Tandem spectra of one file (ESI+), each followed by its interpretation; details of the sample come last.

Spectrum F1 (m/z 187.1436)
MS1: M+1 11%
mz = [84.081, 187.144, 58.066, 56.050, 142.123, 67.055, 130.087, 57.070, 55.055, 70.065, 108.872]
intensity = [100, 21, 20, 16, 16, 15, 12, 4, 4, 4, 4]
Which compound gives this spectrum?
Fragments: 84.081 C5H10N+, 58.066 C3H8N+. Level 3: related to the [M+H]+ ion of NIL, CC(N)=NCCCCC(N)C(=O)O, with +CH -N (-0.9952 Da). 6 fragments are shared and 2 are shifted. Formula C9H18N2O2, [M+H]+. The formula is firmer than the structure. Eluted at 14.5 min. CE 53.

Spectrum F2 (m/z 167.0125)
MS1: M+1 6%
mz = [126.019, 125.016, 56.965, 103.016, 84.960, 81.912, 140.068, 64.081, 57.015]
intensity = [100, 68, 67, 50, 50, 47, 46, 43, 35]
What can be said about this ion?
Unassigned. Eluted at 18.7 min. CE 53.

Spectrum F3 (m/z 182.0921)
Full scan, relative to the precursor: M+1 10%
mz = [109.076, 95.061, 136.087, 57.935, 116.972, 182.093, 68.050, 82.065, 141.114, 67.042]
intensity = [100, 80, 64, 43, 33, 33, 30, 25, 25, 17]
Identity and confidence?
Fragments: 136.087 C7H10N3+, 109.076 C6H9N2+, 95.061 C5H7N2+, 82.065 C5H8N+, 68.050 C4H6N+. Likely formula C8H11N3O2 ([M+H]+, ion C8H12N3O2+). Likely class: Carboxylic acids and derivatives. Eluted at 13.8 min. CE 53.
Candidates for C8H11N3O2 [M+H]+, with the chance of each: Cn1cnc2c1CC(C(=O)O)NC2, p=0.08; CC1NC(C(=O)O)Cc2[nH]cnc21, p=0.05; none of these, p=0.87

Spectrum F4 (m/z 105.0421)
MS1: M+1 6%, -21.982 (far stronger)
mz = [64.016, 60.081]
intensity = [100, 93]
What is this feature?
Composition C4H6N2Na+; not identified further. Another ion of the same compound would help confirm this. Eluted at 25.1 min. CE 53.

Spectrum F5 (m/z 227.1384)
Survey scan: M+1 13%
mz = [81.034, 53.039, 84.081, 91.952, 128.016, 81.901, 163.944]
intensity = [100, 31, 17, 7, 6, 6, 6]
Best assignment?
Fragments: 84.081 C5H10N+, 81.034 C5H5O+, 53.039 C4H5+. Likely formula C11H18N2O3 ([M+H]+, ion C11H19N2O3+). Likely class: Carboxylic acids and derivatives. Eluted at 13.5 min. CE 53.
Candidates for C11H18N2O3 [M+H]+, with the chance of each: 2-amino-6-(furan-2-ylmethylamino)hexanoic acid, NC(CCCCNCc1ccco1)C(=O)O, p=0.44; 6-amino-2-(furan-2-ylmethylamino)hexanoic acid, NCCCCC(NCc1ccco1)C(=O)O, p=0.10; N6-(1-Methylcycloprop-2-enecarboxamido)lysine (CpK), CC1(C(=O)NCCCCC(N)C(=O)O)C=C1, p=0.07; none of these, p=0.39

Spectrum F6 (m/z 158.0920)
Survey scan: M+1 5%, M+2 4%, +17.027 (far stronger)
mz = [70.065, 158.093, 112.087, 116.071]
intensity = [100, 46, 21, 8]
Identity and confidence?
Fragment formulas: 116.071 C5H10NO2+, 112.087 C5H10N3+, 70.065 C4H8N+. Likely formula C6H11N3O2 ([M+H]+, ion C6H12N3O2+). Likely class: Carboxylic acids and derivatives. Eluted at 16.4 min. CE 53.
Candidates for C6H11N3O2 [M+H]+, with the chance of each: 2-amino-5-(cyanoamino)pentanoic acid, N#CNCCCC(N)C(=O)O, p=0.30; NC1=NCCCC(C(=O)O)N1, p=0.23; 2-amino-2-(propyliminomethylimino)acetic acid, CCCN=CN=C(N)C(=O)O, p=0.04; none of these, p=0.43

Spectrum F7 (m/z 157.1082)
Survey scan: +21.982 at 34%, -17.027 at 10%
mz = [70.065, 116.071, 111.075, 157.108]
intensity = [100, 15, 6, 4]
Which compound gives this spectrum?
Composition C6H13N4O+; not identified further. Likely class: Carboxylic acids and derivatives. Eluted at 16.6 min. CE 53.
Candidates, with the chance of each: Arginine, NC(N)=NCCCC(N)C(=O)O as [M+H-H2O]+, p=0.30; 1-carbamimidoylpyrrolidine-2-carboxamide, N=C(N)N1CCCC1C(N)=O as [M+H]+, p=0.08; 2-(2-oxopiperidin-3-yl)guanidine, NC(N)=NC1CCCNC1=O as [M+H]+, p=0.06; 3-amino-2-oxopiperidine-1-carboximidamide, N=C(N)N1CCCC(N)C1=O as [M+H]+, p=0.05; none of these, p=0.51

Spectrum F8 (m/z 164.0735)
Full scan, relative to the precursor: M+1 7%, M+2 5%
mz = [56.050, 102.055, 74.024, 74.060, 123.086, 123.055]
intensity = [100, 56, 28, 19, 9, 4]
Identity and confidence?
Composition C6H14NO2S+; not identified further. Eluted at 17.2 min. CE 53.

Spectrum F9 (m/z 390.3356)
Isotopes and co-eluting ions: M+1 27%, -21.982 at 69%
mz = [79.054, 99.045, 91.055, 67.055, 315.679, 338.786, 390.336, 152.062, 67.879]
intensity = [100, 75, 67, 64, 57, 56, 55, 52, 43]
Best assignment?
Fragment formulas: 99.045 C5H7O2+, 91.055 C7H7+, 79.054 C6H7+, 67.055 C5H7+. Composition C25H44NO2+; not identified further. Eluted at 28.7 min. CE 53.

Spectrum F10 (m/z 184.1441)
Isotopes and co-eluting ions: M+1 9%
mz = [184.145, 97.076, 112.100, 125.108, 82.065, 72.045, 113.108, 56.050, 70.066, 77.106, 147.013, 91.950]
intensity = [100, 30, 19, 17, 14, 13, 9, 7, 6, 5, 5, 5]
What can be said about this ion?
Composition C9H18N3O+; not identified further. Eluted at 13.3 min. CE 53.

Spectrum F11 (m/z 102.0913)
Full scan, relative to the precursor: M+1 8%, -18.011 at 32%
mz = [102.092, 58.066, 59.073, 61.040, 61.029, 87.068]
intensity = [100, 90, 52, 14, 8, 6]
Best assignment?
Composition C5H12NO+; not identified further. May be an in-source fragment. Eluted at 10.9 min. CE 53.

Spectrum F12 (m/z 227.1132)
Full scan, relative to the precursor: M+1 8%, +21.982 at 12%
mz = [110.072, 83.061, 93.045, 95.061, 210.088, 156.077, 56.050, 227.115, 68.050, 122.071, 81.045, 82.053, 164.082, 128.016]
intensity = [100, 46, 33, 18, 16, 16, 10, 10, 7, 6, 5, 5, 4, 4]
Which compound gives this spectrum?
Assigned ions: 110.072 C5H8N3+, 93.045 C5H5N2+, 83.061 C4H7N2+. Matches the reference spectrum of Carnosine. Formula C9H14N4O3, ion [M+H]+, structure NCCC(=O)NC(Cc1cnc[nH]1)C(=O)O. Eluted at 16.8 min. CE 53.

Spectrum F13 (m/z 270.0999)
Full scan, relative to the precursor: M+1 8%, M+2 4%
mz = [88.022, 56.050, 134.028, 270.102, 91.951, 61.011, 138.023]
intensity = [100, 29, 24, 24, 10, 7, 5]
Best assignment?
Fragments: 134.028 C4H8NO2S+, 88.022 C3H6NS+, 61.011 C2H5S+, 56.050 C3H6N+. Likely formula C9H19NO6S ([M+H]+, ion C9H20NO6S+). Eluted at 13.0 min. CE 53.
Candidates for C9H19NO6S [M+H]+, with the chance of each: NC(CCSCC(O)C(O)C(O)CO)C(=O)O (in silico), p=0.18; none of these, p=0.82

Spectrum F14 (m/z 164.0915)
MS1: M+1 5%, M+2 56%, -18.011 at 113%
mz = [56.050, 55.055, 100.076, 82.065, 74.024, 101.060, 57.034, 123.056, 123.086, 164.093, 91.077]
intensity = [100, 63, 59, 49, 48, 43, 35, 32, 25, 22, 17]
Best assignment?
Fragments: 100.076 C5H10NO+, 56.050 C3H6N+, 55.055 C4H7+. Composition C6H14NO4+; not identified further. Likely class: Carboxylic acids and derivatives. Eluted at 12.5 min. CE 53.

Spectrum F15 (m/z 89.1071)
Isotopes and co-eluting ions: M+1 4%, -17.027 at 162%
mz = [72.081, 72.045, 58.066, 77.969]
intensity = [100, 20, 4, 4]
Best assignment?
Peaks explained: 72.081 C4H10N+, 58.066 C3H8N+. Likely formula C4H12N2 ([M+H]+, ion C4H13N2+). Likely class: Organonitrogen compounds. Eluted at 21.7 min. CE 53.
Candidates for C4H12N2 [M+H]+, with the chance of each: Putrescine, NCCCCN, p=0.28; N'-methylpropane-1,3-diamine, CNCCCN, p=0.04; 1,1-Dimethylethylenediamine, CN(C)CCN, p=0.03; none of these, p=0.65

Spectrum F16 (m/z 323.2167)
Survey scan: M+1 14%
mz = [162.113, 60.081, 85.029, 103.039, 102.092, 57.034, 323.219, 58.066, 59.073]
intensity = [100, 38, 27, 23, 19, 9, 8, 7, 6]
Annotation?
Peaks explained: 162.113 C7H16NO3+, 60.081 C3H10N+. Ion formula probably C14H31N2O6+. Eluted at 10.9 min. CE 53.

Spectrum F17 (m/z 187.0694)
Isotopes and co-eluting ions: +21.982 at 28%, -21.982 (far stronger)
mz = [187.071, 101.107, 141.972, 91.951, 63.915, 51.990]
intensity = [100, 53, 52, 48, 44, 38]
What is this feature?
Unknown. Eluted at 16.2 min. CE 53.

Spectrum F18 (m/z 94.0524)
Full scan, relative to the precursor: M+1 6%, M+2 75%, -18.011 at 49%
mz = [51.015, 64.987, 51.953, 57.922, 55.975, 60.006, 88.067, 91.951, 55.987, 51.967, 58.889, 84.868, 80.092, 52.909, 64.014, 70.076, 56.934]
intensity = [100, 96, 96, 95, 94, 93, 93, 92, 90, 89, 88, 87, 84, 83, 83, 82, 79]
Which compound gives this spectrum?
Unassigned. Eluted at 25.1 min. CE 53.

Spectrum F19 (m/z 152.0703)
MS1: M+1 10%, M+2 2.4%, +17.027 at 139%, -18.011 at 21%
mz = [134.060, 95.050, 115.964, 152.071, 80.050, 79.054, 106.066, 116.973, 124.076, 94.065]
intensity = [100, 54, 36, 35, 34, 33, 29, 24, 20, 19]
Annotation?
Fragments: 134.060 C8H8NO+, 124.076 C7H10NO+, 106.066 C7H8N+, 95.050 C6H7O+, 80.050 C5H6N+, 79.054 C6H7+. Likely formula C8H9NO2 ([M+H]+, ion C8H10NO2+). Eluted at 13.2 min. CE 53.

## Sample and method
Organism or sample type: Rattus norvegicus
Acquired on: Thermo Q Exactive Orbitrap
Preparation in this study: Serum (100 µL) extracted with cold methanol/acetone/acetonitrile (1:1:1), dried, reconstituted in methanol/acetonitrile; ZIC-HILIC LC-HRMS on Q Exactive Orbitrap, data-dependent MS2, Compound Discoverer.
Sample: material: serum; treatment: fluoxetine; health: chronic social isolation (depression model); dose: 15 mg/kg/day; time: 3 weeks treatment
Data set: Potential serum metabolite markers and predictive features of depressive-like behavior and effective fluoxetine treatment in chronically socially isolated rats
